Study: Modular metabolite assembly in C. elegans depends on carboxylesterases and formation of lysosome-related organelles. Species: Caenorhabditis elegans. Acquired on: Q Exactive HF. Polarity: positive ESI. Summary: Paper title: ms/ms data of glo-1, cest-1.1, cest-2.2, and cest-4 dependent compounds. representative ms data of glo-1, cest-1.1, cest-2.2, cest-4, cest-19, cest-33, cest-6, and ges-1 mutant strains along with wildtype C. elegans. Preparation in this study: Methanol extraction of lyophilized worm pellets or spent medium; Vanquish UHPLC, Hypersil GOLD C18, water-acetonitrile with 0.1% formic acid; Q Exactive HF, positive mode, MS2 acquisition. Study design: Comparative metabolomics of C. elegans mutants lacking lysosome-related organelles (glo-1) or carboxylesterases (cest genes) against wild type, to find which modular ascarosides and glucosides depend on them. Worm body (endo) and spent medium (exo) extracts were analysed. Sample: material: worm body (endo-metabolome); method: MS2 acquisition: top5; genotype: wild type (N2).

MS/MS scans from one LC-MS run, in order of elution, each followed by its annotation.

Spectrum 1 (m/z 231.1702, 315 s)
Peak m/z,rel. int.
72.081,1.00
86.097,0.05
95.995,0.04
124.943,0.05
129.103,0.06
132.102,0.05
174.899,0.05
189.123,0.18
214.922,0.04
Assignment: Ion C11H23N2O3+, likely [M+H]+ of C11H22N2O3; structure open. Likely class: Carboxylic acids and derivatives. (p = 0.96).
Assigned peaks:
  72.081 = C4H10N+ (C7H13NO3 lost)
  86.097 = C5H12N+ (C6H11NO3 lost)
  129.103 = C6H13N2O+ (C5H10O2 lost)
  132.102 = C6H14NO2+ (C5H9NO lost)
  189.123 = C8H17N2O3+ (C3H6 lost)
Chance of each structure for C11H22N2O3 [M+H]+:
  Valylleucine, CC(C)CC(NC(=O)C(N)C(C)C)C(=O)O: 0.08
  ValylIsoleucine, CCC(C)C(NC(=O)C(N)C(C)C)C(=O)O: 0.05
  not listed: 0.87

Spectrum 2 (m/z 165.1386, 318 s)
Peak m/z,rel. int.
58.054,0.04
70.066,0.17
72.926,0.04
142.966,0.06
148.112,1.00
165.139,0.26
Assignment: Ion C10H17N2+, likely [M+H]+ of C10H16N2; structure open. (p = 0.93).
Assigned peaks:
  70.066 = C4H8N+ (C6H9N lost)
  148.112 = C10H14N+ (NH3 lost)
  165.139 = precursor
Chance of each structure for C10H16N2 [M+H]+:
  1-N'-phenylbutane-1,1-diamine, CCCC(N)Nc1ccccc1: 0.07
  1-N,1-N-bis(ethenyl)cyclohexene-1,4-diamine, C=CN(C=C)C1=CCC(N)CC1: 0.04
  4-(3-aminobutan-2-yl)aniline, CC(N)C(C)c1ccc(N)cc1: 0.04
  not listed: 0.85

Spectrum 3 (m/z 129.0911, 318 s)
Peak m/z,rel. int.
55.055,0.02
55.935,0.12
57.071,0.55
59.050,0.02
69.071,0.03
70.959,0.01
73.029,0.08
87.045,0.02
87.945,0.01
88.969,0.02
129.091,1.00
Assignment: The ion is C7H13O2+. (p = 0.99).
Assigned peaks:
  55.055 = C4H7+ (C3H6O2 lost)
  57.071 = C4H9+ (C3H4O2 lost)
  69.071 = C5H9+ (C2H4O2 lost)
  73.029 = C3H5O2+ (C4H8 lost)
  87.045 = C4H7O2+ (C3H6 lost)
  129.091 = precursor
Chance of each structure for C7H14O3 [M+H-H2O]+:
  2-hydroxyethyl 3-methylbutanoate, CC(C)CC(=O)OCCO: 0.18
  not listed: 0.82

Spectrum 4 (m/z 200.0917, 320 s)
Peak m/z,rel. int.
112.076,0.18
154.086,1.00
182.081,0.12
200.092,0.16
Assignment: Ion C9H14NO4+, likely [M+H]+ of C9H13NO4; structure open. (p = 0.97).
Assigned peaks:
  112.076 = C6H10NO+ (C3H4O3 lost)
  154.086 = C8H12NO2+ (CH2O2 lost)
  182.081 = C9H12NO3+ (H2O lost)
  200.092 = precursor

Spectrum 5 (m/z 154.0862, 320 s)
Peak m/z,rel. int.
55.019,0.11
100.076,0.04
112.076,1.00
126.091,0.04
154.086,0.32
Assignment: The ion is C8H12NO2+. (p = 1.00).
Assigned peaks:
  55.019 = C3H3O+ (C5H9NO lost)
  112.076 = C6H10NO+ (C2H2O lost)
  154.086 = precursor

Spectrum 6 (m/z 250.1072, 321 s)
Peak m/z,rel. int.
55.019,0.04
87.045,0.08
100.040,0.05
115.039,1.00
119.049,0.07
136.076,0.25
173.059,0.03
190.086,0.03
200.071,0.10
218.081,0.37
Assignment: The ion is C13H16NO4+. (p = 1.00).
Assigned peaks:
  87.045 = C4H7O2+ (C9H9NO2 lost)
  100.040 = C4H6NO2+ (C9H10O2 lost)
  115.039 = C5H7O3+ (C8H9NO lost)
  119.049 = C8H7O+ (C5H9NO3 lost)
  136.076 = C8H10NO+ (C5H6O3 lost)
  200.071 = C12H10NO2+ (CH6O2 lost)
  218.081 = C12H12NO3+ (CH4O lost)
Chance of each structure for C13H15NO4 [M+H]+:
  COC(=O)CCC(=O)NC=Cc1ccc(O)cc1 (in silico): 0.11
  not listed: 0.89

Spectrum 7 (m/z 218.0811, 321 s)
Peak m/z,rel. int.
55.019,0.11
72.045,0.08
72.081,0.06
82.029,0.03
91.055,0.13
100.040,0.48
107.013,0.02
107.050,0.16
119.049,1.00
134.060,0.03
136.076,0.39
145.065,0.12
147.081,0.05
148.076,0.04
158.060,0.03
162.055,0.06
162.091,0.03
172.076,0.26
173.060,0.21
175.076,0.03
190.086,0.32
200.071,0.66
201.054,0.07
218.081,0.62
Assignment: The ion is C12H12NO3+. (p = 1.00) Possibly an in-source product of 6.
Assigned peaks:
  55.019 = C3H3O+ (C9H9NO2 lost)
  72.045 = C3H6NO+ (C9H6O2 lost)
  91.055 = C7H7+ (C5H5NO3 lost)
  100.040 = C4H6NO2+ (C8H6O lost)
  107.050 = C7H7O+ (C5H5NO2 lost)
  119.049 = C8H7O+ (C4H5NO2 lost)
  136.076 = C8H10NO+ (C4H2O2 lost)
  145.065 = C10H9O+ (C2H3NO2 lost)
  147.081 = C10H11O+ (C2HNO2 lost)
  162.055 = C9H8NO2+ (C3H4O lost)
  172.076 = C11H10NO+ (CH2O2 lost)
  173.060 = C11H9O2+ (CH3NO lost)
  190.086 = C11H12NO2+ (CO lost)
  200.071 = C12H10NO2+ (H2O lost)
  218.081 = precursor

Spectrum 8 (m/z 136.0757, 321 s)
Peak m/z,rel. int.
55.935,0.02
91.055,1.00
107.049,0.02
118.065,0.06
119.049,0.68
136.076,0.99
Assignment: The ion is C8H10NO+. Possibly formed in the source. (p = 1.00).
Assigned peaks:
  91.055 = C7H7+ (CH3NO lost)
  118.065 = C8H8N+ (H2O lost)
  119.049 = C8H7O+ (NH3 lost)
  136.076 = precursor

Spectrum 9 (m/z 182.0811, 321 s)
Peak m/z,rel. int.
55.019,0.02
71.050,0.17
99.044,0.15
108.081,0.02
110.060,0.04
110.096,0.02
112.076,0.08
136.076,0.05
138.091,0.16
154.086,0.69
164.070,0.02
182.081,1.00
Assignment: The ion is C9H12NO3+. (p = 0.99).
Assigned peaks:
  71.050 = C4H7O+ (C5H5NO2 lost)
  99.044 = C5H7O2+ (C4H5NO lost)
  110.060 = C6H8NO+ (C3H4O2 lost)
  112.076 = C6H10NO+ (C3H2O2 lost)
  136.076 = C8H10NO+ (CH2O2 lost)
  138.091 = C8H12NO+ (CO2 lost)
  154.086 = C8H12NO2+ (CO lost)
  182.081 = precursor
Chance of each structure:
  4-oxo-N-(2-oxooxolan-3-yl)pentanamide, CC(=O)CCC(=O)NC1CCOC1=O as [M+H-H2O]+: 0.18
  C=C1COC(=O)C2CCCN2C1=O as [M+H]+: 0.06
  3-hydroxy-2-(pent-4-ynoylamino)butanoic acid, C#CCCC(=O)NC(C(=O)O)C(C)O as [M+H-H2O]+: 0.04
  not listed: 0.72

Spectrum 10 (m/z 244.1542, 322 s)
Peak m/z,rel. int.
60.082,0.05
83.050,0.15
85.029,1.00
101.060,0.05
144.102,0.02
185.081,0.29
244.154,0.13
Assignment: C12H22NO4, seen as [M]+: CAR 5:1. The chain is known only by its carbons and double bonds.
Assigned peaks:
  60.082 = C3H10N+ (C9H12O4 lost)
  83.050 = C5H7O+ (C7H15NO3 lost)
  85.029 = C4H5O2+ (C8H17NO2 lost)
  101.060 = C5H9O2+ (C7H13NO2 lost)
  144.102 = C7H14NO2+ (C5H8O2 lost)
  185.081 = C9H13O4+ (C3H9N lost)
  244.154 = precursor

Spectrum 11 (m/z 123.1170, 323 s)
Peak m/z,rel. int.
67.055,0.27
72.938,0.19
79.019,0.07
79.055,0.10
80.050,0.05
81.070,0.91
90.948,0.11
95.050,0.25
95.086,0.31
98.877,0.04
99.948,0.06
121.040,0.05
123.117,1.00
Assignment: The ion is C9H15+. (p = 1.00).
Assigned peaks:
  67.055 = C5H7+ (C4H8 lost)
  79.055 = C6H7+ (C3H8 lost)
  81.070 = C6H9+ (C3H6 lost)
  95.086 = C7H11+ (C2H4 lost)
  123.117 = precursor

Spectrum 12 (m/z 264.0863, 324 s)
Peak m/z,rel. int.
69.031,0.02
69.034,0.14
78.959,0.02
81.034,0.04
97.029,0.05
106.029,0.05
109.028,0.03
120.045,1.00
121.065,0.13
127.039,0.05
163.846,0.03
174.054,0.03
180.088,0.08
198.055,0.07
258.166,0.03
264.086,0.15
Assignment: Ion formula probably C13H14NO5+. (p = 0.86).
Assigned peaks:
  69.034 = C4H5O+ (C9H9NO4 lost)
  81.034 = C5H5O+ (C8H9NO4 lost)
  97.029 = C5H5O2+ (C8H9NO3 lost)
  106.029 = C6H4NO+ (C7H10O4 lost)
  120.045 = C7H6NO+ (C6H8O4 lost)
  121.065 = C8H9O+ (C5H5NO4 lost)
  127.039 = C6H7O3+ (C7H7NO2 lost)
  198.055 = C12H8NO2+ (CH6O3 lost)
  264.086 = precursor

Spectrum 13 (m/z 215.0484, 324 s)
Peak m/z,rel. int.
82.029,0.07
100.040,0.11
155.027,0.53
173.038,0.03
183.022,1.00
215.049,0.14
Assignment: Ion C8H11N2O3S+, likely [M+H]+ of C8H10N2O3S; structure open. (p = 1.00).
Assigned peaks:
  82.029 = C4H4NO+ (C4H7NO2S lost)
  100.040 = C4H6NO2+ (C4H5NOS lost)
  155.027 = C6H7N2OS+ (C2H4O2 lost)
  183.022 = C7H7N2O2S+ (CH4O lost)
  215.049 = precursor
Chance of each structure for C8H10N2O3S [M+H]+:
  methyl 2-(2-methylsulfanyl-6-oxo-1H-pyrimidin-5-yl)acetate, COC(=O)Cc1cnc(SC)[nH]c1=O: 0.10
  methyl 2-(4-methoxypyrimidin-2-yl)sulfanylacetate, COC(=O)CSc1nccc(OC)n1: 0.03
  not listed: 0.87

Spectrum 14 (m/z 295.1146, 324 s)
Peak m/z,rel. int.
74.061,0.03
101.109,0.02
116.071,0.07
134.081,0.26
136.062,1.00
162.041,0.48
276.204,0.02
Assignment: Ion C11H15N6O4+, likely [M+H]+ of C11H14N6O4; structure open. (p = 0.99).
Assigned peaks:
  116.071 = C5H10NO2+ (C6H5N5O2 lost)
  134.081 = C5H12NO3+ (C6H3N5O lost)
  162.041 = C6H4N5O+ (C5H11NO3 lost)
Chance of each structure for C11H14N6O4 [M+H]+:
  COC(=O)C(NC(=O)Nc1ncnc2nc[nH]c12)C(C)O (in silico): 0.21
  not listed: 0.79

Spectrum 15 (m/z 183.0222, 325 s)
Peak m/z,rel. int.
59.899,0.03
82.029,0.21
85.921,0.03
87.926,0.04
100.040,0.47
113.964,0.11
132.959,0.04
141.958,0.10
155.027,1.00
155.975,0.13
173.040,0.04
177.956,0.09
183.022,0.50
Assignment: The ion is C7H7N2O2S+. Possibly formed in the source. (p = 0.98).
Assigned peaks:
  82.029 = C4H4NO+ (C3H3NOS lost)
  113.964 = C3NO2S+ (C4H7N lost)
  155.027 = C6H7N2OS+ (CO lost)
  183.022 = precursor

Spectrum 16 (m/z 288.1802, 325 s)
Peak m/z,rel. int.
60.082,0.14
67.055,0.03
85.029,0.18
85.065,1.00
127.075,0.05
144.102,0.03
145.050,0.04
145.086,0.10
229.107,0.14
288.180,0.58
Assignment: Ion C14H26NO5+, likely [M+H]+ of C14H25NO5; structure open. (p = 0.84).
Assigned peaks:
  60.082 = C3H10N+
  85.029 = C4H5O2+
  85.065 = C5H9O+
  127.075 = C7H11O2+ (C7H15NO3 lost)
  145.050 = C6H9O4+ (C8H17NO lost)
  145.086 = C7H13O3+ (C7H13NO2 lost)
  229.107 = C11H17O5+ (C3H9N lost)
  288.180 = precursor

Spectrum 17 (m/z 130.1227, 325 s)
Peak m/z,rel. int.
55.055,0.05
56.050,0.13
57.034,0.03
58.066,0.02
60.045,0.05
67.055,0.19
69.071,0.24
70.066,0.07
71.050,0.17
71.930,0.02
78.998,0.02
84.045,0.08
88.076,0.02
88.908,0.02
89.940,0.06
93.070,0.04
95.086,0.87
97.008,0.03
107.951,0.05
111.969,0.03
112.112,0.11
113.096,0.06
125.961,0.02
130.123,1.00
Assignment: The ion is C7H16NO+. (p = 0.99).
Assigned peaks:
  55.055 = C4H7+ (C3H9NO lost)
  56.050 = C3H6N+ (C4H10O lost)
  60.045 = C2H6NO+ (C5H10 lost)
  67.055 = C5H7+ (C2H9NO lost)
  69.071 = C5H9+ (C2H7NO lost)
  70.066 = C4H8N+ (C3H8O lost)
  71.050 = C4H7O+ (C3H9N lost)
  95.086 = C7H11+ (H2O + NH3 lost)
  112.112 = C7H14N+ (H2O lost)
  113.096 = C7H13O+ (NH3 lost)
  130.123 = precursor

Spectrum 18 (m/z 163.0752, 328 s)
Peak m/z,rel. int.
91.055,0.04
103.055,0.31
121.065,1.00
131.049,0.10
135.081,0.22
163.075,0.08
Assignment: The ion is C10H11O2+. (p = 1.00).
Assigned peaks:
  103.055 = C8H7+ (C2H4O2 lost)
  121.065 = C8H9O+ (C2H2O lost)
  131.049 = C9H7O+ (CH4O lost)
  135.081 = C9H11O+ (CO lost)
  163.075 = precursor
